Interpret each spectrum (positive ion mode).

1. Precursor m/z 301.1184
- Large [over 50%]: 255.113 [C15H15N2O2+ loss of CH2O2]
- Medium [15 to 50%]: 227.118 [C14H15N2O+ loss of C2H2O3], 301.118 [precursor]
- Small [up to 15%]: 92.050, 120.045, 136.076, 182.097, 183.092, 184.099, 187.087, 197.069, 199.123 [C13H15N2+ loss of C3H2O4], 210.091 [C14H12NO+ loss of C2H5NO3], 211.086 [C13H11N2O+ loss of C3H6O3], 212.093 [C10H14NO4+ loss of C6H3N], 213.101, 237.102, 239.082, 240.089 [C14H12N2O2+•], 241.097 [C14H13N2O2+ loss of C2H4O2], 257.129, 283.108 [C16H15N2O3+ loss of H2O]
What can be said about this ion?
C16H17N2O4+; most likely C16H16N2O4 as [M+H]+. No structure assigned. Collision energy 27.5.

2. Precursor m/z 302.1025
- Large [over 50%]: 256.097 [C15H14NO3+ loss of CH2O2], 302.103 [precursor]
- Medium [15 to 50%]: 91.055 [C7H7+], 103.055 [C8H7+ loss of C8H9NO5]
- Small [up to 15%]: 70.066 [C4H8N+], 79.055 [C6H7+], 105.070 [C8H9+ loss of C8H7NO5], 107.050 [C7H7O+ loss of C9H9NO4], 111.044 [C6H7O2+ loss of C10H9NO3], 126.055 [C6H8NO2+ loss of C10H8O3], 131.049 [C9H7O+ loss of C7H9NO4], 150.055 [C8H8NO2+ loss of C8H8O3], 154.050 [C7H8NO3+ loss of C9H8O2], 165.042 [C8H7NO3+•], 168.081 [C12H10N+ loss of C4H6O5], 196.076 [C13H10NO+ loss of C3H6O4], 200.083, 210.091 [C14H12NO+ loss of C2H4O4], 228.102 [C14H14NO2+ loss of C2H2O3], 238.087 [C15H12NO2+ loss of CH2O2 + H2O], 259.056, 287.051
Best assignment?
C16H16NO5+; most likely C16H15NO5 as [M+H]+. No structure assigned. Collision energy 27.5.

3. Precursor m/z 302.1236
- Large [over 50%]: 70.066 [C4H8N+], 72.082 [C4H10N+], 85.029 [C4H5O2+], 182.081 [C9H12NO3+ loss of C4H8O4]
- Medium [15 to 50%]: 81.034 [C5H5O+], 86.097 [C5H12N+], 97.029 [C5H5O2+], 112.076 [C6H10NO+ loss of C7H10O6], 127.039 [C6H7O3+ loss of C7H13NO4], 136.076 [C8H10NO+ loss of C5H10O6], 140.071 [C7H10NO2+ loss of C6H10O5], 143.118, 152.071 [C8H10NO2+ loss of C5H10O5], 164.071 [C9H10NO2+ loss of C4H10O5], 171.113, 178.086 [C10H12NO2+ loss of C3H8O5], 206.082 [C11H12NO3+ loss of C2H8O4]
- Small [up to 15%]: 67.055 [C5H7+], 69.034 [C4H5O+], 108.081 [C7H10N+ loss of C6H10O7], 109.029 [C6H5O2+ loss of C7H15NO5], 130.065 [C9H8N+ loss of C4H12O7]
What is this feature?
C13H20NO7+; most likely C13H19NO7 as [M+H]+. No structure assigned. Collision energy 27.5.
Ranked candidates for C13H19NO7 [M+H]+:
26% CCC1=C(C)C(=O)N(C2OC(CO)C(O)C(O)C2O)C1=O
74% none of these

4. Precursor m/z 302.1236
- Large [over 50%]: 72.082 [C4H10N+], 85.029 [C4H5O2+], 140.071 [C7H10NO2+ loss of C6H10O5], 182.081 [C9H12NO3+ loss of C4H8O4]
- Medium [15 to 50%]: 69.034 [C4H5O+], 70.066 [C4H8N+], 81.034 [C5H5O+], 86.097 [C5H12N+], 91.055 [C7H7+], 97.029 [C5H5O2+], 109.029 [C6H5O2+ loss of C7H15NO5], 127.039 [C6H7O3+ loss of C7H13NO4], 130.065 [C9H8N+ loss of C4H12O7], 136.076 [C8H10NO+ loss of C5H10O6], 143.118, 152.072 [C8H10NO2+ loss of C5H10O5], 164.071 [C9H10NO2+ loss of C4H10O5], 178.086 [C10H12NO2+ loss of C3H8O5], 206.081 [C11H12NO3+ loss of C2H8O4]
- Small [up to 15%]: 81.071 [C6H9+], 108.081 [C7H10N+ loss of C6H10O7], 112.076 [C6H10NO+ loss of C7H10O6]
Annotation?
C13H20NO7+; most likely C13H19NO7 as [M+H]+. No structure assigned. Collision energy 27.5.
Ranked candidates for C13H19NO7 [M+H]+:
26% CCC1=C(C)C(=O)N(C2OC(CO)C(O)C(O)C2O)C1=O
74% none of these

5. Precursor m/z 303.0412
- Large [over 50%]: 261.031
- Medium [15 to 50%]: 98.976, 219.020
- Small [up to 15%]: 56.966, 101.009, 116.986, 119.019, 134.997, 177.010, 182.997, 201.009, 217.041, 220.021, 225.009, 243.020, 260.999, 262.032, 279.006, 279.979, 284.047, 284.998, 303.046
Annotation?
No confident match or formula. Collision energy 27.5.

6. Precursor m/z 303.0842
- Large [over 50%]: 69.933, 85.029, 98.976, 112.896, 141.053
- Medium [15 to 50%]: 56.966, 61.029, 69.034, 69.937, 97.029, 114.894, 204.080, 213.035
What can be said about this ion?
Unknown. Collision energy 27.5.

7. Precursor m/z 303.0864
- Large [over 50%]: 91.055 [C7H7+], 128.062 [C10H8+•], 129.070 [C10H9+ loss of C6H6O6], 143.086 [C11H11+ loss of C5H4O6], 171.081 [C12H11O+ loss of C4H4O5], 181.065 [C13H9O+ loss of C3H6O5], 199.075 [C13H11O2+ loss of C3H4O4]
- Medium [15 to 50%]: 141.070 [C11H9+ loss of C5H6O6], 153.070 [C12H9+ loss of C4H6O6], 169.065 [C12H9O+ loss of C4H6O5], 197.060 [C13H9O2+ loss of C3H6O4], 217.086 [C13H13O3+ loss of C3H2O3], 303.088 [precursor]
- Small [up to 15%]: 103.055 [C8H7+], 109.029 [C6H5O2+ loss of C10H10O4], 115.055 [C9H7+ loss of C7H8O6], 117.070 [C9H9+ loss of C7H6O6], 127.039 [C6H7O3+ loss of C10H8O3], 131.049 [C9H7O+ loss of C7H8O5], 145.064 [C10H9O+ loss of C6H6O5], 146.060, 188.071
Which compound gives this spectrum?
The ion is C16H15O6+. Collision energy 27.5.

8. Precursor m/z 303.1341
- Large [over 50%]: 257.129 [C15H17N2O2+ loss of CH2O2]
- Medium [15 to 50%]: 229.134 [C14H17N2O+ loss of C2H2O3], 303.134 [precursor]
- Small [up to 15%]: 67.055, 81.071, 91.055, 93.070, 105.070, 122.060, 136.076, 138.091, 164.071, 173.071, 201.139 [C13H17N2+ loss of C3H2O4], 212.107 [C14H14NO+ loss of C2H5NO3], 214.123, 228.089, 229.097, 242.104, 258.110, 259.145 [C15H19N2O2+ loss of CO2], 285.123 [C16H17N2O3+ loss of H2O]
What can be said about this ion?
C16H19N2O4+; most likely C16H18N2O4 as [M+H]+. No structure assigned. Collision energy 27.5.
Ranked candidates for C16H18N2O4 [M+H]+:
10% C=CC1=C(C)C(=CC2=C(C)C(CCC(=O)O)C(=O)N2)NC1=O
7% CCC1=C(C)C(=O)NC1=CC1=NC(=O)C(CCC(=O)O)=C1C (in silico)
83% none of these

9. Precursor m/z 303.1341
- Large [over 50%]: 267.113 [C16H15N2O2+ loss of 2 H2O], 285.123 [C16H17N2O3+ loss of H2O], 303.134 [precursor]
- Medium [15 to 50%]: 196.099 [C13H12N2+•], 206.084 [C14H10N2+•], 211.123 [C14H15N2+ loss of C2H4O4], 221.107 [C15H13N2+ loss of CH6O4], 224.095 [C14H12N2O+•], 239.118 [C15H15N2O+ loss of CH2O2 + H2O]
- Small [up to 15%]: 194.097, 195.091 [C13H11N2+ loss of C3H8O4], 197.107 [C13H13N2+ loss of C3H6O4], 209.071 [C13H9N2O+ loss of C3H10O3], 211.088, 220.100, 223.087 [C14H11N2O+ loss of C2H8O3], 227.082 [C13H11N2O2+ loss of C3H8O2], 237.102 [C15H13N2O+ loss of CH6O3], 238.110 [C15H14N2O+•], 252.089, 257.129 [C15H17N2O2+ loss of CH2O2], 272.116
What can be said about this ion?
C16H19N2O4+; most likely C16H18N2O4 as [M+H]+. No structure assigned. Collision energy 27.5.

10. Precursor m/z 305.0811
- Large [over 50%]: 247.076 [C17H11O2+ loss of C2H2O2], 275.070 [C18H11O3+ loss of CH2O], 305.081 [precursor]
- Medium [15 to 50%]: 189.070 [C15H9+ loss of C4H4O4], 217.065 [C16H9O+ loss of C3H4O3]
- Small [up to 15%]: 67.055, 81.071, 93.070, 95.086, 105.070, 107.086, 109.102, 190.078, 191.086 [C15H11+ loss of C4H2O4], 205.065, 218.072, 219.081 [C16H11O+ loss of C3H2O3], 245.060 [C17H9O2+ loss of C2H4O2], 246.068, 248.079, 249.092, 276.075
Which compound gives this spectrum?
The ion is C19H13O4+. Collision energy 27.5.

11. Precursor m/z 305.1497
- Large [over 50%]: 136.076 [C8H10NO+ loss of C8H11NO3], 164.071 [C9H10NO2+ loss of C7H11NO2]
- Medium [15 to 50%]: 152.071 [C8H10NO2+ loss of C8H11NO2], 182.081 [C9H12NO3+ loss of C7H9NO]
- Small [up to 15%]: 53.040, 79.055, 81.071, 91.055, 93.070, 95.050, 108.081, 122.060, 124.076 [C7H10NO+ loss of C9H11NO3], 126.055, 130.050, 140.070, 170.081 [C8H12NO3+ loss of C8H9NO], 176.143, 287.138, 305.149 [precursor]
What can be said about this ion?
The ion is C16H21N2O4+. Collision energy 27.5.

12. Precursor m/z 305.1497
- Large [over 50%]: 136.076 [C8H10NO+ loss of C8H11NO3], 164.071 [C9H10NO2+ loss of C7H11NO2]
- Medium [15 to 50%]: 152.071 [C8H10NO2+ loss of C8H11NO2]
- Small [up to 15%]: 53.040, 67.055, 81.071, 91.055, 93.070, 94.066, 95.050, 108.081, 122.060 [C7H8NO+ loss of C9H13NO3], 124.076 [C7H10NO+ loss of C9H11NO3], 126.056, 170.082, 182.081 [C9H12NO3+ loss of C7H9NO], 287.139, 305.149 [precursor]
Which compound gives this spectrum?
The ion is C16H21N2O4+. Collision energy 27.5.

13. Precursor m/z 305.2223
- Large [over 50%]: 305.222 [precursor]
- Medium [15 to 50%]: 105.070 [C8H9+], 147.117 [C11H15+ loss of C7H14N2O2], 263.212 [C16H27N2O+ loss of C2H2O]
- Small [up to 15%]: 60.045 [C2H6NO+], 67.055 [C5H7+], 69.071 [C5H9+], 79.055 [C6H7+], 81.071 [C6H9+], 91.055 [C7H7+], 93.070 [C7H9+], 95.086 [C7H11+], 107.086 [C8H11+ loss of C10H18N2O2], 109.102 [C8H13+ loss of C10H16N2O2], 119.086 [C9H11+ loss of C9H18N2O2], 121.102 [C9H13+ loss of C9H16N2O2], 133.101 [C10H13+ loss of C8H16N2O2], 161.133 [C12H17+ loss of C6H12N2O2], 203.180 [C15H23+ loss of C3H6N2O2], 245.201 [C16H25N2+ loss of C2H4O2], 246.186 [C16H24NO+ loss of C2H5NO], 247.216
What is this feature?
Best ion formula, uncertain: C18H29N2O2+. Collision energy 27.5.

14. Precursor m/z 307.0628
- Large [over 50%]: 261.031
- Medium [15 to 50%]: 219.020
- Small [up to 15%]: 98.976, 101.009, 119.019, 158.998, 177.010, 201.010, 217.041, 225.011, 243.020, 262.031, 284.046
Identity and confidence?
No confident match or formula. Collision energy 27.5.

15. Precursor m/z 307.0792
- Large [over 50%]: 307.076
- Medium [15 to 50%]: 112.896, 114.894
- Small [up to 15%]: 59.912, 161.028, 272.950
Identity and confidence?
Not annotated. Collision energy 27.5.

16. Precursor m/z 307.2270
- Large [over 50%]: 275.201 [C18H27O2+ loss of CH4O], 307.227 [precursor]
- Medium [15 to 50%]: 55.055 [C4H7+], 67.055 [C5H7+], 69.071 [C5H9+], 79.055 [C6H7+], 81.071 [C6H9+], 91.055 [C7H7+], 93.070 [C7H9+], 95.086 [C7H11+], 105.070 [C8H9+], 107.086 [C8H11+], 109.065 [C7H9O+ loss of C12H22O2], 109.102 [C8H13+ loss of C11H18O3], 119.086 [C9H11+ loss of C10H20O3], 133.101 [C10H13+ loss of C9H18O3], 147.117 [C11H15+ loss of C8H16O3], 151.112 [C10H15O+ loss of C9H16O2]
- Small [up to 15%]: 71.050 [C4H7O+], 121.102 [C9H13+ loss of C10H18O3], 123.080 [C8H11O+ loss of C11H20O2], 131.086 [C10H11+ loss of C9H20O3]
Which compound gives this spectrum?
The ion is C19H31O3+. Collision energy 27.5.
Ranked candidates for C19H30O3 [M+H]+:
10% CCC=CCC1C(=O)C=CC1CCCCCCCC(=O)OC
90% none of these

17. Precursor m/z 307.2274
- Large [over 50%]: 67.055 [C5H7+], 79.055 [C6H7+], 81.071 [C6H9+], 93.071 [C7H9+], 95.086 [C7H11+], 307.227 [precursor]
- Medium [15 to 50%]: 55.055 [C4H7+], 57.035 [C3H5O+], 69.071 [C5H9+], 91.055 [C7H7+], 105.070 [C8H9+], 107.086 [C8H11+], 109.102 [C8H13+ loss of C11H18O3], 121.101 [C9H13+ loss of C10H18O3]
- Small [up to 15%]: 117.070 [C9H9+ loss of C10H22O3], 119.086 [C9H11+ loss of C10H20O3], 131.086 [C10H11+ loss of C9H20O3], 133.102 [C10H13+ loss of C9H18O3], 135.117 [C10H15+ loss of C9H16O3], 145.101 [C11H13+ loss of C8H18O3], 159.118 [C12H15+ loss of C7H16O3], 215.180 [C16H23+ loss of C3H8O3]
Identity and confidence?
The ion is C19H31O3+. Collision energy 27.5.

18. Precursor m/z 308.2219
- Large [over 50%]: 137.060 [C8H9O2+ loss of C10H21NO]
- Small [up to 15%]: 79.055 [C6H7+], 81.071 [C6H9+], 94.042, 95.086, 122.037, 138.063, 165.127, 172.170 [C10H22NO+ loss of C8H8O2], 184.169 [C11H22NO+ loss of C7H8O2], 291.232
Best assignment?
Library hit: Dihydrocapsaicin; C18H29NO3; [M+H]+; COc1cc(CNC(=O)CCCCCCC(C)C)ccc1O. The isomer n-vanillyldecanamide (CCCCCCCCCC(=O)NCc1ccc(O)c(OC)c1) fits about as well. Collision energy 27.5.

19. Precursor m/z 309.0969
- Large [over 50%]: 147.044 [C9H7O2+ loss of C6H10O5]
- Medium [15 to 50%]: 97.029 [C5H5O2+], 119.049 [C8H7O+ loss of C7H10O6]
- Small [up to 15%]: 57.034, 69.034 [C4H5O+], 81.034, 85.029 [C4H5O2+], 91.055 [C7H7+], 99.045, 109.029, 127.039, 148.048, 165.055 [C9H9O3+ loss of C6H8O4], 291.087, 309.097 [precursor]
Annotation?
The ion is C15H17O7+. Collision energy 27.5.

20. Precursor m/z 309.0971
- Large [over 50%]: 147.044 [C9H7O2+ loss of C6H10O5]
- Medium [15 to 50%]: 119.050 [C8H7O+ loss of C7H10O6]
- Small [up to 15%]: 57.034, 67.055, 69.034 [C4H5O+], 69.071, 81.034, 81.071, 85.029, 91.055 [C7H7+], 93.071, 95.086, 97.029 [C5H5O2+], 105.070, 107.086, 119.086, 127.039, 148.048, 165.055, 221.059, 231.139, 291.087
Which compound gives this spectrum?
The ion is C15H17O7+. Collision energy 27.5.

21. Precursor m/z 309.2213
- Large [over 50%]: 93.071 [C7H9+], 95.050 [C6H7O+], 105.070 [C8H9+], 119.086 [C9H11+ loss of C13H18O], 121.101 [C9H13+ loss of C13H16O], 309.221 [precursor]
- Medium [15 to 50%]: 55.055 [C4H7+], 67.055 [C5H7+], 79.055 [C6H7+], 81.071 [C6H9+], 91.055 [C7H7+], 95.086 [C7H11+], 107.086 [C8H11+], 131.086 [C10H11+ loss of C12H18O], 133.101 [C10H13+ loss of C12H16O], 143.086 [C11H11+ loss of C11H18O], 145.101 [C11H13+ loss of C11H16O], 157.102 [C12H13+ loss of C10H16O], 159.117 [C12H15+ loss of C10H14O], 169.102 [C13H13+ loss of C9H16O], 171.117 [C13H15+ loss of C9H14O], 173.133 [C13H17+ loss of C9H12O]
Which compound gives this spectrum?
The ion is C22H29O+. Collision energy 27.5.

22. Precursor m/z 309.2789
- Large [over 50%]: 69.071 [C5H9+], 81.071 [C6H9+], 95.086 [C7H11+], 147.044
- Medium [15 to 50%]: 55.055 [C4H7+], 57.071 [C4H9+], 59.050 [C3H7O+], 67.055 [C5H7+], 79.055 [C6H7+], 83.086 [C6H11+], 91.055 [C7H7+], 93.071 [C7H9+], 105.070 [C8H9+], 107.086 [C8H11+], 109.102 [C8H13+], 111.081 [C7H11O+ loss of C13H26O], 119.049, 121.101 [C9H13+ loss of C11H24O2], 123.117 [C9H15+ loss of C11H22O2], 135.117 [C10H15+ loss of C10H22O2], 291.268 [C20H35O+ loss of H2O], 309.279 [precursor]
Best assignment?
The ion is C20H37O2+. Collision energy 27.5.

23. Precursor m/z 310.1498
- Large [over 50%]: 113.060 [C6H9O2+ loss of C6H15NO6]
- Medium [15 to 50%]: 67.055 [C5H7+], 71.050 [C4H7O+], 131.070 [C6H11O3+ loss of C6H13NO5]
- Small [up to 15%]: 55.055, 57.071, 69.034 [C4H5O+], 70.066, 72.081, 81.034, 85.029 [C4H5O2+], 85.066 [C5H9O+], 91.055, 95.050 [C6H7O+], 97.029, 119.049, 120.081, 135.081, 136.076, 147.044, 148.048, 293.080
What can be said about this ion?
C12H24NO8+; most likely C12H20O8 as [M+NH4]+. No structure assigned. Collision energy 27.5.

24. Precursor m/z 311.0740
- Large [over 50%]: 311.074 [precursor]
- Medium [15 to 50%]: 149.021 [C6H6NaO3+ loss of C6H10O5]
- Small [up to 15%]: 55.078, 56.966, 69.034 [C4H5O+], 85.029 [C4H5O2+], 97.029 [C5H5O2+], 102.038, 119.085, 127.039, 137.060, 149.075, 185.027, 185.043 [C6H10NaO5+ loss of C6H6O3], 209.031, 227.041, 263.041
Identity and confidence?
C12H16NaO8+; most likely C12H16O8 as [M+Na]+. No structure assigned. Collision energy 27.5.
Ranked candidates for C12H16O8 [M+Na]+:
11% Cc1occc(=O)c1OC1OC(CO)C(O)C(O)C1O
89% none of these

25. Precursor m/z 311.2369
- Large [over 50%]: 311.237 [precursor]
- Medium [15 to 50%]: 241.159 [C17H21O+ loss of C5H10]
- Small [up to 15%]: 93.070 [C7H9+], 95.086 [C7H11+], 107.086 [C8H11+], 119.086 [C9H11+ loss of C13H20O], 133.101 [C10H13+ loss of C12H18O], 143.086 [C11H11+ loss of C11H20O], 145.101 [C11H13+ loss of C11H18O], 147.081 [C10H11O+ loss of C12H20], 157.101 [C12H13+ loss of C10H18O], 159.117 [C12H15+ loss of C10H16O], 171.081 [C12H11O+ loss of C10H20], 171.117 [C13H15+ loss of C9H16O], 185.096 [C13H13O+ loss of C9H18], 199.111 [C14H15O+ loss of C8H16], 203.143 [C14H19O+ loss of C8H12], 213.164 [C16H21+ loss of C6H10O], 215.143 [C15H19O+ loss of C7H12], 223.148 [C17H19+ loss of C5H12O], 226.135 [C16H18O+•], 293.227 [C22H29+ loss of H2O]
Which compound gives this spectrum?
The ion is C22H31O+. Collision energy 27.5.
Ranked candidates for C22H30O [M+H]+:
30% Desogestrel, C#CC1(O)CCC2C3CCC4=CCCCC4C3C(=C)CC21CC
70% none of these

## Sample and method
Source given for the study: Perilla frutescens
Acquired on: Q Exactive
Dataset: Reference metabolome of Perilla frutescens, several tissues, redundant spectra removed
